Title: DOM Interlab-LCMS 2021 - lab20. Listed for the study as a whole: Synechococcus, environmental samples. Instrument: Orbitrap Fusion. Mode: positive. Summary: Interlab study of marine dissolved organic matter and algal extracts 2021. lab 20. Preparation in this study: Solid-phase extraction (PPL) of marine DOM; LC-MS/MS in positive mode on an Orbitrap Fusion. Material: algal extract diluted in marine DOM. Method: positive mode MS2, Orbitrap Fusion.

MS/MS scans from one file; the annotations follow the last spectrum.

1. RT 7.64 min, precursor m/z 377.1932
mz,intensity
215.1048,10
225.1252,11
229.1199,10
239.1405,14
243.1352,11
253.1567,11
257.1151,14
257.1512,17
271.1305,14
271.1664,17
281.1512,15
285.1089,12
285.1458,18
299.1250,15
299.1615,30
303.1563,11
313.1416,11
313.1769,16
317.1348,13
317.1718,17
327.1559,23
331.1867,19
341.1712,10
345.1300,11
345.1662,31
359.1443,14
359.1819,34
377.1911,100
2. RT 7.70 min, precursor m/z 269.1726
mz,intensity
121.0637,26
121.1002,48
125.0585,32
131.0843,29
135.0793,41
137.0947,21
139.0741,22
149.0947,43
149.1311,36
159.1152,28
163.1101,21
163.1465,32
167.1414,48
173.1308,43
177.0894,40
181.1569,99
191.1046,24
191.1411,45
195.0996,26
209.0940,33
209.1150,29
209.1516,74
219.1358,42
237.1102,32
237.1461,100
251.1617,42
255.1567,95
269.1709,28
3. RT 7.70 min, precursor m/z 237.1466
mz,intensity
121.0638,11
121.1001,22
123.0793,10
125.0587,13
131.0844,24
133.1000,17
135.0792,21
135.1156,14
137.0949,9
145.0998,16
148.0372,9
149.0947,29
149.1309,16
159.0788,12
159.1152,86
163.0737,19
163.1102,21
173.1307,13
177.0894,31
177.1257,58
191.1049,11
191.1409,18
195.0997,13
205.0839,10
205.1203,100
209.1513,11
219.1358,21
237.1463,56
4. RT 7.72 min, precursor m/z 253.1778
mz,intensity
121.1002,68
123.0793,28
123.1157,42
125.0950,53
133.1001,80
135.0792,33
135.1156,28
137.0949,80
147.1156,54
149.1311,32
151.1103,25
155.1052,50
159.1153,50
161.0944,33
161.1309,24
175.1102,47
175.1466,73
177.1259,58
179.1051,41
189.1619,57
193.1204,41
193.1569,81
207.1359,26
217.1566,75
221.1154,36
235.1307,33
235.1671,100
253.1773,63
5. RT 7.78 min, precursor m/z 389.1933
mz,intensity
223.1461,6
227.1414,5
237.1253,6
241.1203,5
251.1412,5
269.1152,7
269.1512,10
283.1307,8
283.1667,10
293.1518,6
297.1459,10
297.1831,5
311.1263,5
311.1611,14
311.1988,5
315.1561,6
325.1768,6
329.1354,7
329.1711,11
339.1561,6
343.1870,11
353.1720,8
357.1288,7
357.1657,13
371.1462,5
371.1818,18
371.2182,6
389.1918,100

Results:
1 (377.1932): Likely formula C21H28O6 ([M+H]+, ion C21H29O6+).
Assigned peaks: 377.1911 C21H29O6+ (precursor); 359.1819 C21H27O5+; 345.1662 C20H25O5+; 341.1712 C21H25O4+; 331.1867 C20H27O4+; 327.1559 C20H23O4+; 317.1718 C19H25O4+; 317.1348 C18H21O5+; 313.1769 C20H25O3+; 313.1416 C19H21O4+; 303.1563 C18H23O4+; 299.1615 C19H23O3+; 299.1250 C18H19O4+; 285.1458 C18H21O3+; 281.1512 C19H21O2+; 271.1664 C18H23O2+; 271.1305 C17H19O3+; 257.1512 C17H21O2+; 257.1151 C16H17O3+; 253.1567 C18H21O+; 243.1352 C16H19O2+; 239.1405 C17H19O+; 229.1199 C15H17O2+; 225.1252 C16H17O+; 215.1048 C14H15O2+
2 (269.1726): Ion formula C15H25O4+; adduct and structure open.
Assigned peaks: 269.1709 C15H25O4+ (precursor); 255.1567 C14H23O4+; 251.1617 C15H23O3+; 237.1461 C14H21O3+; 219.1358 C14H19O2+; 209.1516 C13H21O2+; 209.1150 C12H17O3+; 195.0996 C11H15O3+; 191.1411 C13H19O+; 191.1046 C12H15O2+; 181.1569 C12H21O+; 173.1308 C13H17+; 167.1414 C11H19O+; 163.1465 C12H19+; 163.1101 C11H15O+; 159.1152 C12H15+; 149.1311 C11H17+; 149.0947 C10H13O+; 139.0741 C8H11O2+; 137.0947 C9H13O+; 135.0793 C9H11O+; 131.0843 C10H11+; 125.0585 C7H9O2+; 121.1002 C9H13+; 121.0637 C8H9O+
3 (237.1466): Ion formula C14H21O3+; adduct and structure open.
Assigned peaks: 237.1463 C14H21O3+ (precursor); 219.1358 C14H19O2+; 209.1513 C13H21O2+; 205.1203 C13H17O2+; 195.0997 C11H15O3+; 191.1409 C13H19O+; 191.1049 C12H15O2+; 177.1257 C12H17O+; 177.0894 C11H13O2+; 173.1307 C13H17+; 163.1102 C11H15O+; 163.0737 C10H11O2+; 159.1152 C12H15+; 159.0788 C11H11O+; 149.1309 C11H17+; 149.0947 C10H13O+; 145.0998 C11H13+; 137.0949 C9H13O+; 135.1156 C10H15+; 135.0792 C9H11O+; 133.1000 C10H13+; 131.0844 C10H11+; 125.0587 C7H9O2+; 123.0793 C8H11O+; 121.1001 C9H13+; 121.0638 C8H9O+
4 (253.1778): Likely formula C15H24O3 ([M+H]+, ion C15H25O3+).
Assigned peaks: 253.1773 C15H25O3+ (precursor); 235.1671 C15H23O2+; 217.1566 C15H21O+; 207.1359 C13H19O2+; 193.1569 C13H21O+; 193.1204 C12H17O2+; 189.1619 C14H21+; 179.1051 C11H15O2+; 177.1259 C12H17O+; 175.1466 C13H19+; 175.1102 C12H15O+; 161.1309 C12H17+; 159.1153 C12H15+; 155.1052 C9H15O2+; 151.1103 C10H15O+; 149.1311 C11H17+; 147.1156 C11H15+; 137.0949 C9H13O+; 135.1156 C10H15+; 135.0792 C9H11O+; 133.1001 C10H13+; 125.0950 C8H13O+; 123.1157 C9H15+; 123.0793 C8H11O+; 121.1002 C9H13+
Chance of each structure for C15H24O3 [M+H]+: CC1CCC2C(C)(C)OC3OC4(C)CCC1C32O4: 7%; tricinonoic acid, C=C(C=CC(CCC(C)=O)C(C)C)CCC(=O)O: 4%; none of these: 89%
5 (389.1933): Ion formula C22H29O6+; adduct and structure open.
Assigned peaks: 389.1918 C22H29O6+ (precursor); 371.1818 C22H27O5+; 357.1657 C21H25O5+; 353.1720 C22H25O4+; 343.1870 C21H27O4+; 339.1561 C21H23O4+; 329.1711 C20H25O4+; 329.1354 C19H21O5+; 325.1768 C21H25O3+; 315.1561 C19H23O4+; 311.1611 C20H23O3+; 297.1831 C20H25O2+; 297.1459 C19H21O3+; 293.1518 C20H21O2+; 283.1667 C19H23O2+; 283.1307 C18H19O3+; 269.1512 C18H21O2+; 269.1152 C17H17O3+; 251.1412 C18H19O+; 241.1203 C16H17O2+; 237.1253 C17H17O+; 227.1414 C16H19O+; 223.1461 C17H19+
